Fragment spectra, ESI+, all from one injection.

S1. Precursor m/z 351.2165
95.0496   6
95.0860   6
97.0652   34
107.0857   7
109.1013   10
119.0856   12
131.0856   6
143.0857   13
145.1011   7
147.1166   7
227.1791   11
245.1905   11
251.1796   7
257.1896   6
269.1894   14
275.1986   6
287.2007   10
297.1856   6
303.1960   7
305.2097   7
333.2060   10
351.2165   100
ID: Ion C20H31O5+, likely [M+H]+ of C20H30O5; structure open. (p = 0.91). Energy setting: 27.5.

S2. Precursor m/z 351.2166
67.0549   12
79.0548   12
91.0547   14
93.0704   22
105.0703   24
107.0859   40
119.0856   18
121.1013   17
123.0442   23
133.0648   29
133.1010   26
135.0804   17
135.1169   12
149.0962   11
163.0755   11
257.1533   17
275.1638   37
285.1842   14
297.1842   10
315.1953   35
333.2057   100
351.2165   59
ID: Ion C20H31O5+, likely [M+H]+ of C20H30O5; structure open. (p = 0.84). Energy setting: 27.5.
Possible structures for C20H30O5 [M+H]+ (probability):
- CC1C2=CC(=O)OC2(O)CC2C1C(O)CC1C(C)(CO)CCCC21C (20%)
- none of these (80%)

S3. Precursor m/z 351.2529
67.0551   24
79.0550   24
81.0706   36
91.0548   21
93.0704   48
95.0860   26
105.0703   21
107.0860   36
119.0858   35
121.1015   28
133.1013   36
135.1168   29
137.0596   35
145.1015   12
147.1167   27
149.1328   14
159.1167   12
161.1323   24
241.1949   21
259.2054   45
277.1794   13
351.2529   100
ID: Fragment formulas: 259.2054 C18H27O+, 107.0860 C8H11+, 93.0704 C7H9+, 81.0706 C6H9+. The ion is C21H35O4+. (p = 1.00). Energy setting: 27.5.

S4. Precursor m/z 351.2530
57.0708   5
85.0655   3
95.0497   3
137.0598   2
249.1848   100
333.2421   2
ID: Ion C21H35O4+, likely [M+H]+ of C21H34O4; structure open. (p = 0.79). Energy setting: 27.5.

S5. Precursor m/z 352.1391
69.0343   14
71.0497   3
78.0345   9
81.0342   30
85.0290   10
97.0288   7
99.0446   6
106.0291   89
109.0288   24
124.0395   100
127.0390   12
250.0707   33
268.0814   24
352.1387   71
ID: Peaks explained: 268.0814 C12H14NO6+, 250.0707 C12H12NO5+, 124.0395 C6H6NO2+, 109.0288 C6H5O2+, 106.0291 C6H4NO+, 81.0342 C5H5O+. Tentative composition C17H22NO7+. (p = 0.83). Energy setting: 27.5.

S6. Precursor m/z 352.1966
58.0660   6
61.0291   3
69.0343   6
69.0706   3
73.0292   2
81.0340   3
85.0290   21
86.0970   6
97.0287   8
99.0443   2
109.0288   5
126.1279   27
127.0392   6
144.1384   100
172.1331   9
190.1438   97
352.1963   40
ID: Fragment formulas: 190.1438 C9H20NO3+, 144.1384 C8H18NO+, 126.1279 C8H16N+. Ion C15H30NO8+, likely [M+H]+ of C15H29NO8; structure open. (p = 0.99). Energy setting: 27.5.

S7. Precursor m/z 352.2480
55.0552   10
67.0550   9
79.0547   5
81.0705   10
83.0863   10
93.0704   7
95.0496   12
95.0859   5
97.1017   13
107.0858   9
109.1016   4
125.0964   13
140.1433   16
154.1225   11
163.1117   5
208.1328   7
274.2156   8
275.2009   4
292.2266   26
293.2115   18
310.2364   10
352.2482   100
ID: The ion is C20H34NO4+. (p = 0.99). Energy setting: 27.5.

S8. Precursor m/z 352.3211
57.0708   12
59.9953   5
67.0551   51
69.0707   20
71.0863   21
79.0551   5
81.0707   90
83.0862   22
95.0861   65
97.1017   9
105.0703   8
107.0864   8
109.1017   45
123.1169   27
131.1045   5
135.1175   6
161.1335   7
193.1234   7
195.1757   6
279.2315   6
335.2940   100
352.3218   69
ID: Fragment formulas: 335.2940 C22H39O2+, 95.0861 C7H11+, 81.0707 C6H9+. The ion is C22H42NO2+. (p = 0.99). Energy setting: 27.5.

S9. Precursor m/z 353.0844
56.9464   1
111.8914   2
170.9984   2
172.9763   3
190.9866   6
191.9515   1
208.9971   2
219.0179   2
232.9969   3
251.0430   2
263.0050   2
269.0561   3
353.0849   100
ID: No annotation. Energy setting: 27.5.

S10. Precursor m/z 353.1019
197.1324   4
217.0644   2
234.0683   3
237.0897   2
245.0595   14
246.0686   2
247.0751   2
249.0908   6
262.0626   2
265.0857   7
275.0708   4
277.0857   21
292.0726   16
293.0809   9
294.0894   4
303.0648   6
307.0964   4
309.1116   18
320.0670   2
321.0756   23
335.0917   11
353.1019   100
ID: The ion is C20H17O6+. (p = 1.00). Energy setting: 27.5.

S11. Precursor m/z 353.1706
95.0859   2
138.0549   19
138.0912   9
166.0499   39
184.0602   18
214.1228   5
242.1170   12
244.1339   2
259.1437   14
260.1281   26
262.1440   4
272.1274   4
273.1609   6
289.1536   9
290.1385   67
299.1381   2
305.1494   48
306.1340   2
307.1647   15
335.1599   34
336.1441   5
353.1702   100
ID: Ion C17H25N2O6+, likely [M+H]+ of C17H24N2O6; structure open. (p = 0.72). Energy setting: 27.5.

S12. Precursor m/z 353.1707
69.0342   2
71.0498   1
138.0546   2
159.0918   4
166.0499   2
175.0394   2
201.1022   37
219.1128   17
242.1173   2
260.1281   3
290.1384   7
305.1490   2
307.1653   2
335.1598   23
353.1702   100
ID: Fragments: 335.1598 C17H23N2O5+, 201.1022 C12H13N2O+. Ion C17H25N2O6+, likely [M+H]+ of C17H24N2O6; structure open. (p = 0.88). Energy setting: 27.5.

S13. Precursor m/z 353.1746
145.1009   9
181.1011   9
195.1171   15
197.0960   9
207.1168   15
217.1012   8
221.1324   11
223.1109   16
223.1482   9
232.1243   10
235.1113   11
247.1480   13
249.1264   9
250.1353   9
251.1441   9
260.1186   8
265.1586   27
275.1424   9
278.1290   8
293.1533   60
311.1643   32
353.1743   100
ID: The ion is C22H25O4+. (p = 1.00). Energy setting: 27.5.

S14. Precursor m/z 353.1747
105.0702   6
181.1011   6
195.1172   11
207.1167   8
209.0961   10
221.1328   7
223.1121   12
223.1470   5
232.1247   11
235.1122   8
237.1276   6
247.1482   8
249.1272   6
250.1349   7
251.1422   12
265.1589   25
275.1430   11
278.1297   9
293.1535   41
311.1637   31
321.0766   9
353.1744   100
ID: The ion is C22H25O4+. (p = 1.00). Energy setting: 27.5.

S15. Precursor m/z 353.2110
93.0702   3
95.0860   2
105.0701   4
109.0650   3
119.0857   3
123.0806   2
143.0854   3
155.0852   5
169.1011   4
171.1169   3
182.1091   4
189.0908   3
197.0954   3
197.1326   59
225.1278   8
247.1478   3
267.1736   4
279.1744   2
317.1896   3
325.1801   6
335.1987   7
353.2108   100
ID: Fragments: 325.1801 C21H25O3+, 225.1278 C16H17O+, 197.1326 C15H17+, 169.1011 C13H13+, 155.0852 C12H11+, 105.0701 C8H9+. The ion is C23H29O3+. (p = 0.99). Energy setting: 27.5.

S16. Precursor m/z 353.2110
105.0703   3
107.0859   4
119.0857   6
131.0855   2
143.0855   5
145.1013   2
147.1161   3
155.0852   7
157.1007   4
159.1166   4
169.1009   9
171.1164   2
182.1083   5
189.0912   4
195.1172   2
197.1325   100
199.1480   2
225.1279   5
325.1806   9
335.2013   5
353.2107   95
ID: Peaks explained: 325.1806 C21H25O3+, 197.1325 C15H17+, 169.1009 C13H13+, 155.0852 C12H11+. The ion is C23H29O3+. (p = 0.99). Energy setting: 27.5.

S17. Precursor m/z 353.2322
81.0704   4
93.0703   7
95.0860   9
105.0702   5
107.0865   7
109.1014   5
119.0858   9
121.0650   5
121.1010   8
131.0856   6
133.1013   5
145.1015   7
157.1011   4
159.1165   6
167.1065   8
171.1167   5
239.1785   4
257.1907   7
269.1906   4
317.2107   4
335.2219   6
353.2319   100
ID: Peaks explained: 167.1065 C10H15O2+, 121.1010 C9H13+, 119.0858 C9H11+, 95.0860 C7H11+. Ion C20H33O5+, likely [M+H]+ of C20H32O5; structure open. (p = 0.84). Energy setting: 27.5.

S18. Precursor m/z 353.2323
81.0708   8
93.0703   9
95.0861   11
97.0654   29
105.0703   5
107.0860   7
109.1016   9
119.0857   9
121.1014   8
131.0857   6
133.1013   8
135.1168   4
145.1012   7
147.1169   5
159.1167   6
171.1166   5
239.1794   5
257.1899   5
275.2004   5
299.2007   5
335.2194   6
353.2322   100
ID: The ion is C20H33O5+. (p = 1.00). Energy setting: 27.5.

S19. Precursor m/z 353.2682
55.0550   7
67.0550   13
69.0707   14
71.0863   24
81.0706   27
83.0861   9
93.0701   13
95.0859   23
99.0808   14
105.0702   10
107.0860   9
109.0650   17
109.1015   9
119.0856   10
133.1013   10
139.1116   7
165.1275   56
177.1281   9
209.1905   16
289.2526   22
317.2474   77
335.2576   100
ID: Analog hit: FA 18:2;O3 | [M+H-H2O]+ | delta +42.0470 | +C3H6. 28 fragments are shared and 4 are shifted. That gives C21H37O4+. The scaffold is a hypothesis. Energy setting: 27.5.

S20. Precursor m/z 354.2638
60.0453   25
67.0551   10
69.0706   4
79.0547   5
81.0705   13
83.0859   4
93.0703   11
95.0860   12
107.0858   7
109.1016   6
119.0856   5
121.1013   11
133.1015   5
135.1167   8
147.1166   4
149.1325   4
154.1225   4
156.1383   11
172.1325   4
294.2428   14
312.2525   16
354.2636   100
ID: The ion is C20H36NO4+. (p = 1.00). Energy setting: 27.5.

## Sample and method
Species named by the depositors: Taxus wallichiana var. chinensis
Instrument: Q Exactive
Title: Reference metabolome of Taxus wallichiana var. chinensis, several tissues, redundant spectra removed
